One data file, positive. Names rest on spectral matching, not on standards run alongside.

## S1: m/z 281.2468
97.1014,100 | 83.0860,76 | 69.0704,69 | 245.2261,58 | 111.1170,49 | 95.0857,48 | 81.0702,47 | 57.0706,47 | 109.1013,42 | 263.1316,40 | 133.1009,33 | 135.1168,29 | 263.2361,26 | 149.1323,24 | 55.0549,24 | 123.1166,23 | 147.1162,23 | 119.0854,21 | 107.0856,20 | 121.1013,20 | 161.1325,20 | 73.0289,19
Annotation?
Composition C18H33O2+; not identified further. Likely class: Fatty Acyls. Retention 2.2 min.
Peak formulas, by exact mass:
  263.2361 C18H31O+ (H2O lost)
  245.2261 C18H29+ (2 H2O lost)
  149.1323 C11H17+ (C7H16O2 lost)
  147.1162 C11H15+ (C7H18O2 lost)
  135.1168 C10H15+ (C8H18O2 lost)
  133.1009 C10H13+ (C8H20O2 lost)
  123.1166 C9H15+ (C9H18O2 lost)
  121.1013 C9H13+ (C9H20O2 lost)
  119.0854 C9H11+ (C9H22O2 lost)
  111.1170 C8H15+ (C10H18O2 lost)
  109.1013 C8H13+ (C10H20O2 lost)
  107.0856 C8H11+ (C10H22O2 lost)
  97.1014 C7H13+ (C11H20O2 lost)
  95.0857 C7H11+ (C11H22O2 lost)
  83.0860 C6H11+ (C12H22O2 lost)
  81.0702 C6H9+
  73.0289 C3H5O2+
  69.0704 C5H9+
  57.0706 C4H9+
  55.0549 C4H7+

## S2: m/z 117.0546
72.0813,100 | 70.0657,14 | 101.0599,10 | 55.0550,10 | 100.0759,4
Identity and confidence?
No confident match or formula. Retention 2.2 min.

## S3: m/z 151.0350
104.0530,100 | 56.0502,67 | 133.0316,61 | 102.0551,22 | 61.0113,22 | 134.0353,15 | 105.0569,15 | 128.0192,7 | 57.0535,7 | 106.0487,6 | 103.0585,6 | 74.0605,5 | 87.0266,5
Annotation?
No annotation. Retention 2.2 min.

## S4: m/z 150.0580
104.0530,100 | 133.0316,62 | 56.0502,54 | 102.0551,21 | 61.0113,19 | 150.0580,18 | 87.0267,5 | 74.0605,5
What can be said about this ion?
Level 2: Methionine | C5H11NO2S | [M+H]+ | S(C)CCC(N)C(=O)O. Belongs to Organic acids and derivatives > Carboxylic acids and derivatives. Retention 2.3 min.
Peak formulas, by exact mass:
  150.0580 precursor
  133.0316 C5H9O2S+ (NH3 lost)
  104.0530 C4H10NS+ (CH2O2 lost)
  102.0551 C4H8NO2+ (CH4S lost)
  87.0267 C4H7S+ (CH5NO2 lost)
  74.0605 C3H8NO+ (C2H4OS lost)
  61.0113 C2H5S+ (C3H7NO2 lost)
  56.0502 C3H6N+ (C2H6O2S lost)

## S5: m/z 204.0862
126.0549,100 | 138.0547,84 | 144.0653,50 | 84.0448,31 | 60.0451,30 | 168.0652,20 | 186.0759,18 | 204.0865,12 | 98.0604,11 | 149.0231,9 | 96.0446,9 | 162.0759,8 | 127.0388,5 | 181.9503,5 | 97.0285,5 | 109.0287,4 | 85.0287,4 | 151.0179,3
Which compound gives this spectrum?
Putatively N-acetylglucosamine (C8H15NO6, [M+H-H2O]+): CC(=O)NC1C(O)OC(CO)C(O)C1O The spectrum does not separate it from N-Acetyl-D-Mannosamine (CC(=O)NC(C=O)C(O)C(O)C(O)CO). Class: Organic oxygen compounds > Organooxygen compounds. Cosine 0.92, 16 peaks. Retention 2.3 min.
Peak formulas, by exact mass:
  204.0865 precursor
  186.0759 C8H12NO4+ (H2O lost)
  168.0652 C8H10NO3+ (2 H2O lost)
  162.0759 C6H12NO4+ (C2H2O lost)
  144.0653 C6H10NO3+ (C2H4O2 lost)
  138.0547 C7H8NO2+ (CH6O3 lost)
  127.0388 C6H7O3+ (C2H7NO2 lost)
  126.0549 C6H8NO2+ (C2H6O3 lost)
  109.0287 C6H5O2+ (C2H9NO3 lost)
  98.0604 C5H8NO+ (C3H6O4 lost)
  97.0285 C5H5O2+ (C3H9NO3 lost)
  96.0446 C5H6NO+ (C3H8O4 lost)
  84.0448 C4H6NO+ (C4H8O4 lost)
  60.0451 C2H6NO+ (C6H8O4 lost)

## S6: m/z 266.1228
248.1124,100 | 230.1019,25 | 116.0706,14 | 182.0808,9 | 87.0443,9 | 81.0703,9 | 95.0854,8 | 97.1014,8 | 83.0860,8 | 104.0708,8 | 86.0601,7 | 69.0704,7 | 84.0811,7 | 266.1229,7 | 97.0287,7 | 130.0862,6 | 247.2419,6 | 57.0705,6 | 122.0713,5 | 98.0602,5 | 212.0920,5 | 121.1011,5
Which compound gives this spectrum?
Likely formula C10H19NO7 ([M+H]+, ion C10H20NO7+). Likely class: Carboxylic acids and derivatives. Retention 2.3 min.
Peak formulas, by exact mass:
  266.1229 precursor
  248.1124 C10H18NO6+ (H2O lost)
  230.1019 C10H16NO5+ (2 H2O lost)
  212.0920 C10H14NO4+ (3 H2O lost)
  182.0808 C9H12NO3+ (CH8O4 lost)
  130.0862 C6H12NO2+ (C4H8O5 lost)
  121.1011 C9H13+ (CH7NO7 lost)
  116.0706 C5H10NO2+ (C5H10O5 lost)
  104.0708 C4H10NO2+ (C6H10O5 lost)
  98.0602 C5H8NO+ (C5H12O6 lost)
  97.1014 C7H13+ (C3H7NO7 lost)
  97.0287 C5H5O2+ (C5H15NO5 lost)
  95.0854 C7H11+ (C3H9NO7 lost)
  87.0443 C4H7O2+ (C6H13NO5 lost)
  86.0601 C4H8NO+ (C6H12O6 lost)
  84.0811 C5H10N+ (C5H10O7 lost)
  83.0860 C6H11+ (C4H9NO7 lost)
  81.0703 C6H9+ (C4H11NO7 lost)
  69.0704 C5H9+ (C5H11NO7 lost)
  57.0705 C4H9+
Possible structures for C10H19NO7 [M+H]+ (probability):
  1-[(3-carboxypropyl)amino]-1-deoxy-fructofuranose, O=C(O)CCCNCC1(O)OC(CO)C(O)C1O 0.29
  O=C(O)CCCNCC1(O)OCC(O)C(O)C1O 0.09
  O=C(O)CCCNC1C(O)OC(CO)C(O)C1O 0.06
  O=C(O)CCCNCC(=O)C(O)C(O)C(O)CO 0.04
  O=C(O)CCCNCC1OC(O)(CO)C(O)C1O 0.03
  none of these 0.49

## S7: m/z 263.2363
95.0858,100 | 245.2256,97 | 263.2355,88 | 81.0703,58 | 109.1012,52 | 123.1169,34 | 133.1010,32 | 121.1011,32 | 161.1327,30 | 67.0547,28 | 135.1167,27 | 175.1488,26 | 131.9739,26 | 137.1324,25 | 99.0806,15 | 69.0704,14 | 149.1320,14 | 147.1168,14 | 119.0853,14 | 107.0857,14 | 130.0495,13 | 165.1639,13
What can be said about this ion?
Composition C18H31O+; not identified further. Likely class: Fatty Acyls. Retention 2.3 min.
Peak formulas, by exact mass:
  263.2355 precursor
  245.2256 C18H29+ (H2O lost)
  175.1488 C13H19+ (C5H12O lost)
  165.1639 C12H21+ (C6H10O lost)
  161.1327 C12H17+ (C6H14O lost)
  149.1320 C11H17+ (C7H14O lost)
  147.1168 C11H15+ (C7H16O lost)
  137.1324 C10H17+ (C8H14O lost)
  135.1167 C10H15+ (C8H16O lost)
  133.1010 C10H13+ (C8H18O lost)
  123.1169 C9H15+ (C9H16O lost)
  121.1011 C9H13+ (C9H18O lost)
  119.0853 C9H11+ (C9H20O lost)
  109.1012 C8H13+ (C10H18O lost)
  107.0857 C8H11+ (C10H20O lost)
  99.0806 C6H11O+ (C12H20 lost)
  95.0858 C7H11+ (C11H20O lost)
  81.0703 C6H9+ (C12H22O lost)
  69.0704 C5H9+ (C13H22O lost)
  67.0547 C5H7+ (C13H24O lost)

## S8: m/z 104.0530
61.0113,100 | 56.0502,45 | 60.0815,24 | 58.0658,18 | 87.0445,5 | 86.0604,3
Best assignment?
Composition C4H10NS+; not identified further. May be an in-source fragment. Retention 2.3 min.
Peak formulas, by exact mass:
  61.0113 C2H5S+ (C2H5N lost)
  60.0815 C3H10N+ (CS lost)
  58.0658 C3H8N+ (CH2S lost)
  56.0502 C3H6N+ (CH4S lost)

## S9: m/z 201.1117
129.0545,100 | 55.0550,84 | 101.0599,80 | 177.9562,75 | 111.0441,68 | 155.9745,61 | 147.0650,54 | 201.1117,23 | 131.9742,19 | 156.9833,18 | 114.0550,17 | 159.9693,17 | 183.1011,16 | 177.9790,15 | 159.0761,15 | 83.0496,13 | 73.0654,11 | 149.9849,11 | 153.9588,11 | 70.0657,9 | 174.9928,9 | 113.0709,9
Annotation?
Composition C10H17O4+; not identified further. Retention 2.3 min.
Peak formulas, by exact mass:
  201.1117 precursor
  183.1011 C10H15O3+ (H2O lost)
  147.0650 C6H11O4+ (C4H6 lost)
  129.0545 C6H9O3+ (C4H8O lost)
  111.0441 C6H7O2+ (C4H10O2 lost)
  101.0599 C5H9O2+ (C5H8O2 lost)
  83.0496 C5H7O+ (C5H10O3 lost)
  73.0654 C4H9O+ (C6H8O3 lost)
  55.0550 C4H7+ (C6H10O4 lost)

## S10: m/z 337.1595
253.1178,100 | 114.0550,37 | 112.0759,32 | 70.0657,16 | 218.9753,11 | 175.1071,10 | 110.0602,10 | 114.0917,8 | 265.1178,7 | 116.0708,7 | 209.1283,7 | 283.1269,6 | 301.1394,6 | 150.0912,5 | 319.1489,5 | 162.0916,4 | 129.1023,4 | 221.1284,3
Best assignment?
Likely formula C13H24N2O8 ([M+H]+, ion C13H25N2O8+). Likely class: Carboxylic acids and derivatives. Retention 2.3 min.
Peak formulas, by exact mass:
  319.1489 C13H23N2O7+ (H2O lost)
  301.1394 C13H21N2O6+ (2 H2O lost)
  265.1178 C13H17N2O4+ (H8O4 lost)
  253.1178 C12H17N2O4+ (CH8O4 lost)
  209.1283 C11H17N2O2+ (C2H8O6 lost)
  175.1071 C7H15N2O3+ (C6H10O5 lost)
  150.0912 C9H12NO+ (C4H13NO7 lost)
  116.0708 C5H10NO2+
  114.0917 C6H12NO+
  114.0550 C5H8NO2+
  112.0759 C6H10NO+
  110.0602 C6H8NO+
  70.0657 C4H8N+
Possible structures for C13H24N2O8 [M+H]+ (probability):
  CC(=O)NC(CCCNCC(=O)C(O)C(O)C(O)CO)C(=O)O (in silico) 0.16
  CC(=O)NCCCC(NCC(=O)C(O)C(O)C(O)CO)C(=O)O (in silico) 0.05
  none of these 0.79

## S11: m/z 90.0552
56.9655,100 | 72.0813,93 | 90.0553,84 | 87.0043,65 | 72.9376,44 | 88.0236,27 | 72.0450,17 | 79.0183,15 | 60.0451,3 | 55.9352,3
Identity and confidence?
No annotation. Retention 2.3 min.

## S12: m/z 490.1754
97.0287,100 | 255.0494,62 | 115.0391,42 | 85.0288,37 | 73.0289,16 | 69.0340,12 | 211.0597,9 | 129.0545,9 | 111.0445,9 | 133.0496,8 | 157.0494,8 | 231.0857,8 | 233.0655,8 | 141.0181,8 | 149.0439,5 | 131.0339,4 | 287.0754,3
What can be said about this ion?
Likely formula C17H28O15 ([M+NH4]+, ion C17H32NO15+). Likely class: Organooxygen compounds. Retention 2.3 min.
Peak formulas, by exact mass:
  255.0494 C11H11O7+
  233.0655 C9H13O7+
  231.0857 C10H15O6+
  211.0597 C10H11O5+
  157.0494 C7H9O4+
  149.0439 C5H9O5+
  141.0181 C6H5O4+
  133.0496 C5H9O4+
  129.0545 C6H9O3+
  115.0391 C5H7O3+
  111.0445 C6H7O2+
  97.0287 C5H5O2+
  85.0288 C4H5O2+
  73.0289 C3H5O2+
  69.0340 C4H5O+

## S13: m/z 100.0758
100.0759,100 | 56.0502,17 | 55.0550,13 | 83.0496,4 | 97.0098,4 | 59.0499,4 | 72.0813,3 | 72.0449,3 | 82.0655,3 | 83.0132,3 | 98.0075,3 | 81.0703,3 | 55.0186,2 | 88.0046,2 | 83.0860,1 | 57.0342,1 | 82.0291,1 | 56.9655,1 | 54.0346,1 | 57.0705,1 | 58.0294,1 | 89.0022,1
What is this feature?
Composition C5H10NO+; not identified further. Retention 2.4 min.
Peak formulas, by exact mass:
  100.0759 precursor
  83.0496 C5H7O+ (NH3 lost)
  82.0655 C5H8N+ (H2O lost)
  72.0813 C4H10N+ (CO lost)
  72.0449 C3H6NO+ (C2H4 lost)
  59.0499 C3H7O+ (C2H3N lost)
  58.0294 C2H4NO+ (C3H6 lost)
  57.0705 C4H9+ (HNCO lost)
  57.0342 C3H5O+ (C2H5N lost)
  56.0502 C3H6N+ (C2H4O lost)
  55.0550 C4H7+ (CH3NO lost)
  55.0186 C3H3O+ (C2H7N lost)
  54.0346 C3H4N+ (C2H6O lost)

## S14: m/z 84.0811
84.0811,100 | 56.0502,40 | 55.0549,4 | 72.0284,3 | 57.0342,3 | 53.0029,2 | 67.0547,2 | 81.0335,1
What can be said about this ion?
No annotation. Retention 2.4 min.

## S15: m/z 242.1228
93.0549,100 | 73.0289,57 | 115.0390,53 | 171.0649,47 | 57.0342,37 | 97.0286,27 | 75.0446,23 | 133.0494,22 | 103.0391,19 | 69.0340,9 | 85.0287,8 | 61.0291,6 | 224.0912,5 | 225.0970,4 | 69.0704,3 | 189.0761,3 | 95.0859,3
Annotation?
Likely formula C8H16O7 ([M+NH4]+, ion C8H20NO7+). Retention 2.4 min.
Peak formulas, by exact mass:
  171.0649 C8H11O4+ (H9NO3 lost)
  133.0494 C5H9O4+ (C3H11NO3 lost)
  115.0390 C5H7O3+ (C3H13NO4 lost)
  103.0391 C4H7O3+ (C4H13NO4 lost)
  97.0286 C5H5O2+ (C3H15NO5 lost)
  93.0549 C3H9O3+ (C5H11NO4 lost)
  85.0287 C4H5O2+ (C4H15NO5 lost)
  75.0446 C3H7O2+ (C5H13NO5 lost)
  73.0289 C3H5O2+ (C5H15NO5 lost)
  69.0340 C4H5O+ (C4H15NO6 lost)
  61.0291 C2H5O2+ (C6H15NO5 lost)
  57.0342 C3H5O+ (C5H15NO6 lost)
Possible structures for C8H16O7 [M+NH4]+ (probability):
  2-(2,3-dihydroxypropoxy)oxane-3,4,5-triol, OCC(O)COC1OCC(O)C(O)C1O 0.36
  2-(1,3-dihydroxypropan-2-yloxy)oxane-3,4,5-triol, OCC(CO)OC1OCC(O)C(O)C1O 0.26
  2-(2,3-dihydroxypropoxy)-5-(hydroxymethyl)oxolane-3,4-diol, OCC(O)COC1OC(CO)C(O)C1O 0.07
  none of these 0.31

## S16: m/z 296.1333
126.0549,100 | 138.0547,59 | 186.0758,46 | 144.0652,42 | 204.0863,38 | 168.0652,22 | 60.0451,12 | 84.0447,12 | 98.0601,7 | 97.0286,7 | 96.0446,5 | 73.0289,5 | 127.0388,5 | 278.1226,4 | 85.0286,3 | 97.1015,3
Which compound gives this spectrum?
Likely formula C11H21NO8 ([M+H]+, ion C11H22NO8+). Likely class: Organooxygen compounds. Retention 2.4 min.
Peak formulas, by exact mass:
  278.1226 C11H20NO7+ (H2O lost)
  204.0863 C8H14NO5+ (C3H8O3 lost)
  186.0758 C8H12NO4+ (C3H10O4 lost)
  168.0652 C8H10NO3+ (C3H12O5 lost)
  144.0652 C6H10NO3+ (C5H12O5 lost)
  138.0547 C7H8NO2+ (C4H14O6 lost)
  127.0388 C6H7O3+ (C5H15NO5 lost)
  126.0549 C6H8NO2+ (C5H14O6 lost)
  98.0601 C5H8NO+ (C6H14O7 lost)
  97.0286 C5H5O2+ (C6H17NO6 lost)
  96.0446 C5H6NO+
  84.0447 C4H6NO+
  73.0289 C3H5O2+
  60.0451 C2H6NO+

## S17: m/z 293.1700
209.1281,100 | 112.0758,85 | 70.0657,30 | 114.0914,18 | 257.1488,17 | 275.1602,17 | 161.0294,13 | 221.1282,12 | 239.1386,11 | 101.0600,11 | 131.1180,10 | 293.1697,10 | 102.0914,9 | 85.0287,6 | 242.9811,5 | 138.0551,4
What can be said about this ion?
Likely formula C12H24N2O6 ([M+H]+, ion C12H25N2O6+). Likely class: Organooxygen compounds. Retention 2.4 min.
Peak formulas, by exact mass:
  293.1697 precursor
  275.1602 C12H23N2O5+ (H2O lost)
  257.1488 C12H21N2O4+ (2 H2O lost)
  239.1386 C12H19N2O3+ (3 H2O lost)
  221.1282 C12H17N2O2+ (H8O4 lost)
  209.1281 C11H17N2O2+ (CH8O4 lost)
  138.0551 C7H8NO2+ (C5H17NO4 lost)
  131.1180 C6H15N2O+ (C6H10O5 lost)
  114.0914 C6H12NO+ (C6H13NO5 lost)
  112.0758 C6H10NO+ (C6H15NO5 lost)
  102.0914 C5H12NO+ (C7H13NO5 lost)
  101.0600 C5H9O2+ (C7H16N2O4 lost)
  85.0287 C4H5O2+
  70.0657 C4H8N+
Possible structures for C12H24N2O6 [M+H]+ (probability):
  CC(=O)NCCCCNCC(=O)C(O)C(O)C(O)CO (in silico) 0.16
  none of these 0.84

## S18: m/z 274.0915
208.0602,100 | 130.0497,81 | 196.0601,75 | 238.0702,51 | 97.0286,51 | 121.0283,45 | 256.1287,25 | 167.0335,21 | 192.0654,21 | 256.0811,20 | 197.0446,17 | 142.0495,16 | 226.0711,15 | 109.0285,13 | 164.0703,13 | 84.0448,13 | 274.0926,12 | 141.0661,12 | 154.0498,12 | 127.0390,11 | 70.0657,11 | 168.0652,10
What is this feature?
Composition C11H16NO7+; not identified further. Retention 2.4 min.
Peak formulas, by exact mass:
  274.0926 precursor
  256.0811 C11H14NO6+ (H2O lost)
  238.0702 C11H12NO5+ (2 H2O lost)
  226.0711 C10H12NO5+ (CH4O2 lost)
  208.0602 C10H10NO4+ (CH6O3 lost)
  197.0446 C9H9O5+ (C2H7NO2 lost)
  196.0601 C9H10NO4+ (C2H6O3 lost)
  192.0654 C10H10NO3+ (CH6O4 lost)
  168.0652 C8H10NO3+ (C3H6O4 lost)
  167.0335 C8H7O4+ (C3H9NO3 lost)
  164.0703 C9H10NO2+ (C2H6O5 lost)
  154.0498 C7H8NO3+ (C4H8O4 lost)
  142.0495 C6H8NO3+ (C5H8O4 lost)
  130.0497 C5H8NO3+ (C6H8O4 lost)
  127.0390 C6H7O3+ (C5H9NO4 lost)
  121.0283 C7H5O2+ (C4H11NO5 lost)
  109.0285 C6H5O2+ (C5H11NO5 lost)
  97.0286 C5H5O2+ (C6H11NO5 lost)
  84.0448 C4H6NO+ (C7H10O6 lost)
  70.0657 C4H8N+

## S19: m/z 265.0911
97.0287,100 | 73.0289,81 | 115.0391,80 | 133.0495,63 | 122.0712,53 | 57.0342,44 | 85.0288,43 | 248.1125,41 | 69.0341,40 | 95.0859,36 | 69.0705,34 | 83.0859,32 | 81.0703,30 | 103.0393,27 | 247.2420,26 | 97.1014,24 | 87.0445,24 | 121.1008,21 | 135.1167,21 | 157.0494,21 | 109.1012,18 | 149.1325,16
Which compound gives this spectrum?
Composition C10H17O8+; not identified further. Retention 2.4 min.
Peak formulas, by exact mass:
  157.0494 C7H9O4+ (C3H8O4 lost)
  133.0495 C5H9O4+ (C5H8O4 lost)
  115.0391 C5H7O3+ (C5H10O5 lost)
  109.1012 C8H13+ (C2H4O8 lost)
  103.0393 C4H7O3+ (C6H10O5 lost)
  97.1014 C7H13+ (C3H4O8 lost)
  97.0287 C5H5O2+ (C5H12O6 lost)
  95.0859 C7H11+ (C3H6O8 lost)
  87.0445 C4H7O2+ (C6H10O6 lost)
  85.0288 C4H5O2+ (C6H12O6 lost)
  83.0859 C6H11+ (C4H6O8 lost)
  81.0703 C6H9+ (C4H8O8 lost)
  73.0289 C3H5O2+ (C7H12O6 lost)
  69.0705 C5H9+ (C5H8O8 lost)
  69.0341 C4H5O+ (C6H12O7 lost)
  57.0342 C3H5O+

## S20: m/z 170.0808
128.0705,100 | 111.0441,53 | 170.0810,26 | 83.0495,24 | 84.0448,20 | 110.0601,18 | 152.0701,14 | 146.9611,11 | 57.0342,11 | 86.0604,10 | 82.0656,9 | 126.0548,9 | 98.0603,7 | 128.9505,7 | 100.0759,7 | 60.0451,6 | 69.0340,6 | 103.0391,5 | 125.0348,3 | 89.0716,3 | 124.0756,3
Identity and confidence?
Composition C8H12NO3+; not identified further. Retention 2.4 min.
Peak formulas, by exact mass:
  170.0810 precursor
  152.0701 C8H10NO2+ (H2O lost)
  128.0705 C6H10NO2+ (C2H2O lost)
  126.0548 C6H8NO2+ (C2H4O lost)
  111.0441 C6H7O2+ (C2H5NO lost)
  110.0601 C6H8NO+ (C2H4O2 lost)
  103.0391 C4H7O3+ (C4H5N lost)
  100.0759 C5H10NO+ (C3H2O2 lost)
  98.0603 C5H8NO+ (C3H4O2 lost)
  86.0604 C4H8NO+ (C4H4O2 lost)
  84.0448 C4H6NO+ (C4H6O2 lost)
  83.0495 C5H7O+ (C3H5NO2 lost)
  82.0656 C5H8N+ (C3H4O3 lost)
  69.0340 C4H5O+ (C4H7NO2 lost)
  60.0451 C2H6NO+ (C6H6O2 lost)
  57.0342 C3H5O+ (C5H7NO2 lost)

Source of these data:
Sample origin: Mus musculus
Study design: Study of the effect of hyperoside (hyperin) on lipid metabolism in high-fat diet fed mice, using a multi-omics strategy including metabolomics, transcriptomics and gut flora analysis.
Treatment: high-fat diet
Data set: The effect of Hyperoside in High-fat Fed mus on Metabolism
Keywords: hyperin, intestinal flora, transcriptomics, metabolomics
